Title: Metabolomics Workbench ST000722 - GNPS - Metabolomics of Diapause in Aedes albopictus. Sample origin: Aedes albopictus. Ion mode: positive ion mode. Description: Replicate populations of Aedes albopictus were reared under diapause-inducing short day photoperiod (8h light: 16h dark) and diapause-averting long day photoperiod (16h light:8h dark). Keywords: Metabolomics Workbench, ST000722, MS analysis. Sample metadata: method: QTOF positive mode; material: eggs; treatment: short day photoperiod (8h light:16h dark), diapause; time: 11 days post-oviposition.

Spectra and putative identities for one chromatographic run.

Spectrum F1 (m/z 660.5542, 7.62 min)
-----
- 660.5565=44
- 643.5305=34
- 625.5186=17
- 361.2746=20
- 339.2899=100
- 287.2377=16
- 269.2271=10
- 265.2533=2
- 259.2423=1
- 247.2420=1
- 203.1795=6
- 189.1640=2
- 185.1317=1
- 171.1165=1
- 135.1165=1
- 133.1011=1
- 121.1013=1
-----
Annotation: Lipid: DG 18:1_20:4 (C41H70O5, [M+NH4]+). Chain lengths come from the fragments; sn-positions and double-bond positions are open.
Fragment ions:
  m/z 203.1795 C15H23+
  m/z 269.2271 C20H29+
  m/z 287.2377 C20H31O+
  m/z 339.2899 C21H39O3+
  m/z 361.2746 C23H37O3+
  m/z 625.5186 C41H69O4+ (loss of H2O + NH3)
  m/z 643.5305 C41H71O5+ (loss of NH3)
  m/z 660.5565 C41H74NO5+ (precursor)

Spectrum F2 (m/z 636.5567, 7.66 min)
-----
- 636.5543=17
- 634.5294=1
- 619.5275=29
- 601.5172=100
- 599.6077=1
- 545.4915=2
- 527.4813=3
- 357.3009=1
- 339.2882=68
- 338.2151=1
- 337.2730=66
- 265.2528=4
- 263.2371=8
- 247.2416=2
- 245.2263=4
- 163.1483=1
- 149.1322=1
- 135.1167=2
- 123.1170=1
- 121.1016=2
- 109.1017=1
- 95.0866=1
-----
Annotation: diacylglycerol; DG 18:1_18:2; C39H70O5; [M+NH4]+.
Fragment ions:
  m/z 245.2263 C18H29+
  m/z 263.2371 C18H31O+
  m/z 265.2528 C18H33O+
  m/z 337.2730 C21H37O3+
  m/z 339.2882 C21H39O3+
  m/z 601.5172 C39H69O4+ (loss of H2O + NH3)
  m/z 619.5275 C39H71O5+ (loss of NH3)
  m/z 636.5543 C39H74NO5+ (precursor)

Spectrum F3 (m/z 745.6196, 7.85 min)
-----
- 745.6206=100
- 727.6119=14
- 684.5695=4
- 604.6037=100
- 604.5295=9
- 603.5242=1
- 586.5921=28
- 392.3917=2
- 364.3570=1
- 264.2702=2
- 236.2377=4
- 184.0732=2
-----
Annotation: Ion C42H86N2O6P+, likely [M+H]+ of C42H85N2O6P; structure open. Class: Organic phosphoric acids and derivatives.
Fragment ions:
  m/z 586.5921 C40H76NO+
  m/z 604.6037 C40H78NO2+
  m/z 727.6119 C42H84N2O5P+ (loss of H2O)
  m/z 745.6206 C42H86N2O6P+ (precursor)

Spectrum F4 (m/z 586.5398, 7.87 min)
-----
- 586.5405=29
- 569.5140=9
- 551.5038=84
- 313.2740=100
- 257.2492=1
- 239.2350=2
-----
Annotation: Level 3: DG 16:0_16:0 | C35H68O5 | [M+NH4]+. The spectrum gives chain length, not branching or attachment site.
Fragment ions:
  m/z 313.2740 C19H37O3+
  m/z 551.5038 C35H67O4+ (loss of H2O + NH3)
  m/z 569.5140 C35H69O5+ (loss of NH3)
  m/z 586.5405 C35H72NO5+ (precursor)

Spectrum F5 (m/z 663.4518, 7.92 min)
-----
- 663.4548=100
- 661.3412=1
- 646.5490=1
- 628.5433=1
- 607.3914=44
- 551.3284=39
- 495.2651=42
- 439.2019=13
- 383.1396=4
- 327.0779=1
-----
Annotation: Neutral formula C42H63O4P ([M+H]+); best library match Tris(2,4-di-tert-butylphenyl)phosphate, SMILES CC(C)(C)c1ccc(OP(=O)(Oc2ccc(C(C)(C)C)cc2C(C)(C)C)Oc2ccc(C(C)(C)C)cc2C(C)(C)C)c(C(C)(C)C)c1. A positional isomer or stereoisomer could give the same spectrum.
Fragment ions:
  m/z 383.1396 C22H24O4P+
  m/z 439.2019 C26H32O4P+
  m/z 495.2651 C30H40O4P+
  m/z 551.3284 C34H48O4P+
  m/z 607.3914 C38H56O4P+ (loss of C4H8)
  m/z 663.4548 C42H64O4P+ (precursor)

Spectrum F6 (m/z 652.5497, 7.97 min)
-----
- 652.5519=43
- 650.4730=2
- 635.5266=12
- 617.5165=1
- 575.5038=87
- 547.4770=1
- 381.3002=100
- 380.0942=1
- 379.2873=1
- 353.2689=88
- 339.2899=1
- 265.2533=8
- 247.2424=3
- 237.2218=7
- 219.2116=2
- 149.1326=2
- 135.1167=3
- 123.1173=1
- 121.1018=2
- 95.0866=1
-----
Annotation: Ion C39H74NO6+, likely [M+NH4]+ of C39H70O6; structure open.
Fragment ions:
  m/z 237.2218 C16H29O+
  m/z 265.2533 C18H33O+
  m/z 353.2689 C21H37O4+
  m/z 381.3002 C23H41O4+
  m/z 575.5038 C37H67O4+ (loss of C2H7NO2)
  m/z 635.5266 C39H71O6+ (loss of NH3)
  m/z 652.5519 C39H74NO6+ (precursor)

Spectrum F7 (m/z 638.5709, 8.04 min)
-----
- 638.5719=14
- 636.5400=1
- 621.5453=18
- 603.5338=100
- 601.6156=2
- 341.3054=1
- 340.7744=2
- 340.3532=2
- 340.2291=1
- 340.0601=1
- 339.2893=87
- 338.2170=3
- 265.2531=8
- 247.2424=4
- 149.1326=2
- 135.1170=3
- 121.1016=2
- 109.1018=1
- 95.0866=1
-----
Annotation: diacylglycerol; DG 18:1_18:1; C39H72O5; [M+NH4]+. Chain lengths come from the fragments; sn-positions and double-bond positions are open.
Fragment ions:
  m/z 265.2531 C18H33O+
  m/z 339.2893 C21H39O3+
  m/z 603.5338 C39H71O4+ (loss of H2O + NH3)
  m/z 621.5453 C39H73O5+ (loss of NH3)
  m/z 638.5719 C39H76NO5+ (precursor)

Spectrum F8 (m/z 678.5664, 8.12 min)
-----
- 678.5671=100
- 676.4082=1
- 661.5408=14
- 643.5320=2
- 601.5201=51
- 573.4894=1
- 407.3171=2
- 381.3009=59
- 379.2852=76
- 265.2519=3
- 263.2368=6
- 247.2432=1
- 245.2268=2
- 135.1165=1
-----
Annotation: Tentative composition C41H76NO6+.
Fragment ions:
  m/z 263.2368 C18H31O+
  m/z 379.2852 C23H39O4+
  m/z 381.3009 C23H41O4+
  m/z 601.5201 C39H69O4+ (loss of C2H7NO2)
  m/z 661.5408 C41H73O6+ (loss of NH3)
  m/z 678.5671 C41H76NO6+ (precursor)

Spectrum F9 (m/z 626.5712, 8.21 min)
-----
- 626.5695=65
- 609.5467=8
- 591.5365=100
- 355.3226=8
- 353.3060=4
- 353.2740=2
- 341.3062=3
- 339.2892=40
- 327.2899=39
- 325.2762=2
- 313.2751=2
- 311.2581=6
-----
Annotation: Fragments are those of a diacylglycerol. Mass fits DG 17:0_18:1, C38H72O5, as [M+NH4]+.
Fragment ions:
  m/z 311.2581 C19H35O3+
  m/z 327.2899 C20H39O3+
  m/z 339.2892 C21H39O3+
  m/z 591.5365 C38H71O4+ (loss of H2O + NH3)
  m/z 609.5467 C38H73O5+ (loss of NH3)
  m/z 626.5695 C38H76NO5+ (precursor)

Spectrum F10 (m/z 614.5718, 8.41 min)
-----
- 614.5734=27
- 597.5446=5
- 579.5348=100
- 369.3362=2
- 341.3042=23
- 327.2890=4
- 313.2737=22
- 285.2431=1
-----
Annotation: Lipid: DG 16:0_18:0 (C37H72O5, [M+NH4]+).
Fragment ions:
  m/z 313.2737 C19H37O3+
  m/z 341.3042 C21H41O3+
  m/z 579.5348 C37H71O4+ (loss of H2O + NH3)
  m/z 597.5446 C37H73O5+ (loss of NH3)
  m/z 614.5734 C37H76NO5+ (precursor)

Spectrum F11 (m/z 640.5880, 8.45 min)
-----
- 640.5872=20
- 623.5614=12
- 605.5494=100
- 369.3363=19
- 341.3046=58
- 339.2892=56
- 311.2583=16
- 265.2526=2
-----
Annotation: Level 3: DG 36:1 | C39H74O5 | [M+NH4]+. Only the total of carbons and double bonds is known.
Fragment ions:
  m/z 311.2583 C19H35O3+
  m/z 339.2892 C21H39O3+
  m/z 341.3046 C21H41O3+
  m/z 369.3363 C23H45O3+
  m/z 605.5494 C39H73O4+ (loss of H2O + NH3)
  m/z 623.5614 C39H75O5+ (loss of NH3)
  m/z 640.5872 C39H78NO5+ (precursor)

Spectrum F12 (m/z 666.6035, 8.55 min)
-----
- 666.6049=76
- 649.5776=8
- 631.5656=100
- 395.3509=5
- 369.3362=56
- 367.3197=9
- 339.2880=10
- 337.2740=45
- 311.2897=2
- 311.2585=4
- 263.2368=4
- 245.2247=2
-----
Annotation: diacylglycerol; DG 18:2_20:0; C41H76O5; [M+NH4]+.
Fragment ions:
  m/z 263.2368 C18H31O+
  m/z 311.2585 C19H35O3+
  m/z 337.2740 C21H37O3+
  m/z 339.2880 C21H39O3+
  m/z 367.3197 C23H43O3+
  m/z 369.3362 C23H45O3+
  m/z 395.3509 C25H47O3+
  m/z 631.5656 C41H75O4+ (loss of H2O + NH3)
  m/z 649.5776 C41H77O5+ (loss of NH3)
  m/z 666.6049 C41H80NO5+ (precursor)

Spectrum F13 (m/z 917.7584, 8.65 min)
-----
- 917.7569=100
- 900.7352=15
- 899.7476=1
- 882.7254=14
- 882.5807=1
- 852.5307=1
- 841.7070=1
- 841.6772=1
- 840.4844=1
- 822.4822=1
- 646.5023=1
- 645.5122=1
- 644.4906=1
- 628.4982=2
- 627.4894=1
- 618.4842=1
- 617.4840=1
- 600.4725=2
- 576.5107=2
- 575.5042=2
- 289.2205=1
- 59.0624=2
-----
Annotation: No annotation.

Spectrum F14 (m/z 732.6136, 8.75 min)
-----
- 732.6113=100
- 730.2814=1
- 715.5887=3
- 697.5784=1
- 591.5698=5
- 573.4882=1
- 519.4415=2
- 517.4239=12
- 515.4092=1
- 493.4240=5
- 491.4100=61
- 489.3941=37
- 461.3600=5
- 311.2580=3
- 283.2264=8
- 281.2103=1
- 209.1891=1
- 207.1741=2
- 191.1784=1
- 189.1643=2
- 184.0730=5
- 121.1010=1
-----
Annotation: [M+NH4]+ of TG 42:4, C45H78O6 (rule-based lipid annotation). Sum composition; the individual chains are not resolved.
Fragment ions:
  m/z 283.2264 C17H31O3+
  m/z 311.2580 C19H35O3+
  m/z 461.3600 C29H49O4+
  m/z 489.3941 C31H53O4+
  m/z 491.4100 C31H55O4+
  m/z 493.4240 C31H57O4+
  m/z 517.4239 C33H57O4+
  m/z 591.5698 C39H75O3+
  m/z 715.5887 C45H79O6+ (loss of NH3)
  m/z 732.6113 C45H82NO6+ (precursor)

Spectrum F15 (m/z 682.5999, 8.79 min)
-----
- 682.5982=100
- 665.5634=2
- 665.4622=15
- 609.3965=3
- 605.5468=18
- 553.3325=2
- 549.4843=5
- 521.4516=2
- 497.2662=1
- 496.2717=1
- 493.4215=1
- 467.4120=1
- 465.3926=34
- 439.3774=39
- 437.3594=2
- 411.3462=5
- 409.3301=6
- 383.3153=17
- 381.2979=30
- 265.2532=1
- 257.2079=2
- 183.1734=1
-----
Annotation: Lipid: TG 38:1 (C41H76O6, [M+NH4]+). Sum composition; the individual chains are not resolved.
Fragment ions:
  m/z 381.2979 C23H41O4+
  m/z 383.3153 C23H43O4+
  m/z 409.3301 C25H45O4+
  m/z 411.3462 C25H47O4+
  m/z 439.3774 C27H51O4+
  m/z 465.3926 C29H53O4+
  m/z 549.4843 C35H65O4+
  m/z 605.5468 C39H73O4+ (loss of C2H7NO2)
  m/z 682.5982 C41H80NO6+ (precursor)

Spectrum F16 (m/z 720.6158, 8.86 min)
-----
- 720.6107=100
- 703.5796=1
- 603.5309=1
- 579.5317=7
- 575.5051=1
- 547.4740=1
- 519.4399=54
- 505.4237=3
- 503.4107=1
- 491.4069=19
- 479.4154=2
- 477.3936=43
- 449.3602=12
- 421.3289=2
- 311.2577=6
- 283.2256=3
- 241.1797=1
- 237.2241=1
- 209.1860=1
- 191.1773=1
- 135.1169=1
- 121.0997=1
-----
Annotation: [M+NH4]+ of TG 41:3, C44H78O6 (rule-based lipid annotation).
Fragment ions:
  m/z 283.2256 C17H31O3+
  m/z 311.2577 C19H35O3+
  m/z 449.3602 C28H49O4+
  m/z 477.3936 C30H53O4+
  m/z 491.4069 C31H55O4+
  m/z 505.4237 C32H57O4+
  m/z 519.4399 C33H59O4+
  m/z 579.5317 C37H71O4+
  m/z 720.6107 C44H82NO6+ (precursor)

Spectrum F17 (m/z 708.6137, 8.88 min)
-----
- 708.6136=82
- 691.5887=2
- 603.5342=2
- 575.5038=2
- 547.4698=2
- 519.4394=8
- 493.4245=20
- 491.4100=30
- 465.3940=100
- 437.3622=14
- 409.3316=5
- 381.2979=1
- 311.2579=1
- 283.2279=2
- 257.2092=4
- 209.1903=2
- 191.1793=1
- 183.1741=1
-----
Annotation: [M+NH4]+ of TG 40:2, C43H78O6 (rule-based lipid annotation). Sum composition; the individual chains are not resolved.
Fragment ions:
  m/z 409.3316 C25H45O4+
  m/z 437.3622 C27H49O4+
  m/z 465.3940 C29H53O4+
  m/z 491.4100 C31H55O4+
  m/z 493.4245 C31H57O4+
  m/z 519.4394 C33H59O4+
  m/z 708.6136 C43H82NO6+ (precursor)

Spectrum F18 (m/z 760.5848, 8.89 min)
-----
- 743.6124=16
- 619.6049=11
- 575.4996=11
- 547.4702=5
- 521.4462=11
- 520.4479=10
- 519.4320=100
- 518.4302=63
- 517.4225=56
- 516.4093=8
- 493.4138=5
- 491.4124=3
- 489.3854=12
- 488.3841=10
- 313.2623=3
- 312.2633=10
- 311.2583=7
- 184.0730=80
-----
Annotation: PC 34:1, C42H82NO8P, [M+H]+; phosphatidylcholine by its class-specific fragments. Sum composition; the individual chains are not resolved.
Fragment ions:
  m/z 184.0730 C5H15NO4P+
  m/z 311.2583 C19H35O3+
  m/z 488.3841 C27H55NO4P+
  m/z 518.4302 C29H61NO4P+
  m/z 520.4479 C29H63NO4P+
  m/z 547.4702 C35H63O4+
  m/z 575.4996 C37H67O4+
  m/z 619.6049 C41H79O3+

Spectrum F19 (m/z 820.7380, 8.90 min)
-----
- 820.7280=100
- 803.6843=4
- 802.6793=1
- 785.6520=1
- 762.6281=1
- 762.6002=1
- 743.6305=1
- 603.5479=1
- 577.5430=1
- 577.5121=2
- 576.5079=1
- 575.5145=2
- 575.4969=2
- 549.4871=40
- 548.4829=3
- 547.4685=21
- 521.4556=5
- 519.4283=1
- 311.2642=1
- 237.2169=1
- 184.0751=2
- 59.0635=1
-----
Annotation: Level 3: TG 48:2 | C51H94O6 | [M+NH4]+. Sum composition; the individual chains are not resolved.
Fragment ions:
  m/z 521.4556 C33H61O4+
  m/z 547.4685 C35H63O4+
  m/z 549.4871 C35H65O4+
  m/z 820.7280 C51H98NO6+ (precursor)

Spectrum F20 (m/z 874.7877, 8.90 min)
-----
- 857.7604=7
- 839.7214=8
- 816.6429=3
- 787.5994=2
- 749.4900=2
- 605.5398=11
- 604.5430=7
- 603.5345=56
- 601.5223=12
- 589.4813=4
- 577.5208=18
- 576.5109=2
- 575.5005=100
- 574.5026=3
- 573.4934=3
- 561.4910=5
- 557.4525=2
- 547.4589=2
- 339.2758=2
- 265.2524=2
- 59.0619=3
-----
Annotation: Level 3: TG 52:3 | C55H100O6 | [M+NH4]+. Sum composition; the individual chains are not resolved.
Fragment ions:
  m/z 575.5005 C37H67O4+
  m/z 577.5208 C37H69O4+
  m/z 603.5345 C39H71O4+
  m/z 857.7604 C55H101O6+ (loss of NH3)

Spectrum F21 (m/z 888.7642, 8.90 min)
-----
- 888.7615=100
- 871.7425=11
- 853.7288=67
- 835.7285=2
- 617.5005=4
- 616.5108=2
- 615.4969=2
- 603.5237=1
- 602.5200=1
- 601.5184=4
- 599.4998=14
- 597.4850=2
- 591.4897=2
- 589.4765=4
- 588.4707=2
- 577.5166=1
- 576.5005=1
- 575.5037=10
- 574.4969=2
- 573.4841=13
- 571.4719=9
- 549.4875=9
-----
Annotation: Ion C55H102NO7+, likely [M+NH4]+ of C55H98O7; structure open.
Fragment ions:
  m/z 549.4875 C35H65O4+
  m/z 571.4719 C37H63O4+
  m/z 573.4841 C37H65O4+
  m/z 575.5037 C37H67O4+
  m/z 599.4998 C39H67O4+
  m/z 601.5184 C39H69O4+
  m/z 853.7288 C55H97O6+ (loss of H2O + NH3)
  m/z 871.7425 C55H99O7+ (loss of NH3)
  m/z 888.7615 C55H102NO7+ (precursor)

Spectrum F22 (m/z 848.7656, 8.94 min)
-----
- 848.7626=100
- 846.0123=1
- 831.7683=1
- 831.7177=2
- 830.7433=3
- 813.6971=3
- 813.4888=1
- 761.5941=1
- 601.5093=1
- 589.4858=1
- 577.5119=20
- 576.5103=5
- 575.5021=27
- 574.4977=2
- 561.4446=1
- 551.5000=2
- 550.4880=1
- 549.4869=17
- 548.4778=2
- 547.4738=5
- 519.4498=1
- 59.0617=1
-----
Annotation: triacylglycerol; TG 50:2; C53H98O6; [M+NH4]+.
Fragment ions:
  m/z 547.4738 C35H63O4+
  m/z 549.4869 C35H65O4+
  m/z 551.5000 C35H67O4+
  m/z 575.5021 C37H67O4+
  m/z 576.5103 C37H68O4+•
  m/z 848.7626 C53H102NO6+ (precursor)

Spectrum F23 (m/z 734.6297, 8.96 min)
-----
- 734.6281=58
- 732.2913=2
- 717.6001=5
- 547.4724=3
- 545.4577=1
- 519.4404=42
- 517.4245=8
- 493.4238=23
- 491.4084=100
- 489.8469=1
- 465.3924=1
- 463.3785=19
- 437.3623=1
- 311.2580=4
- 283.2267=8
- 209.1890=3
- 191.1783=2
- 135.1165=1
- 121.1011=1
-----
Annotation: Level 3: TG 42:3 | C45H80O6 | [M+NH4]+. Sum composition; the individual chains are not resolved.
Fragment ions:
  m/z 283.2267 C17H31O3+
  m/z 463.3785 C29H51O4+
  m/z 491.4084 C31H55O4+
  m/z 493.4238 C31H57O4+
  m/z 517.4245 C33H57O4+
  m/z 519.4404 C33H59O4+
  m/z 717.6001 C45H81O6+ (loss of NH3)
  m/z 734.6281 C45H84NO6+ (precursor)

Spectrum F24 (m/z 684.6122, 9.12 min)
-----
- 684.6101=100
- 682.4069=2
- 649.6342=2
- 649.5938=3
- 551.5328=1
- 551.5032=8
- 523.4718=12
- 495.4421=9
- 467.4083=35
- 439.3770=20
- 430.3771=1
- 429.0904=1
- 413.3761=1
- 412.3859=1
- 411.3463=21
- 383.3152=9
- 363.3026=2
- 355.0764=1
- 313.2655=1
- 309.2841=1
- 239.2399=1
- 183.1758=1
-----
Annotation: triacylglycerol; TG 38:0; C41H78O6; [M+NH4]+.
Fragment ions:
  m/z 363.3026 C27H39+
  m/z 383.3152 C23H43O4+
  m/z 411.3463 C25H47O4+
  m/z 439.3770 C27H51O4+
  m/z 467.4083 C29H55O4+
  m/z 495.4421 C31H59O4+
  m/z 523.4718 C33H63O4+
  m/z 551.5032 C35H67O4+
  m/z 684.6101 C41H82NO6+ (precursor)

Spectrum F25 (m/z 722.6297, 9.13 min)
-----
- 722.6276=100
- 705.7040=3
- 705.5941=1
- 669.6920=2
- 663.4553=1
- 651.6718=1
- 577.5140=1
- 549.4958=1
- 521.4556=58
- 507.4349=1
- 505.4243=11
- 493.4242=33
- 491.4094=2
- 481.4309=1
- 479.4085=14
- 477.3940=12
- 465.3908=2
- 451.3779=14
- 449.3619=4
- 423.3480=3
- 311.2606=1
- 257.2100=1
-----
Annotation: Lipid: TG 41:2 (C44H80O6, [M+NH4]+). Only the total of carbons and double bonds is known.
Fragment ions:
  m/z 423.3480 C26H47O4+
  m/z 449.3619 C28H49O4+
  m/z 451.3779 C28H51O4+
  m/z 477.3940 C30H53O4+
  m/z 479.4085 C30H55O4+
  m/z 493.4242 C31H57O4+
  m/z 505.4243 C32H57O4+
  m/z 521.4556 C33H61O4+
  m/z 722.6276 C44H84NO6+ (precursor)
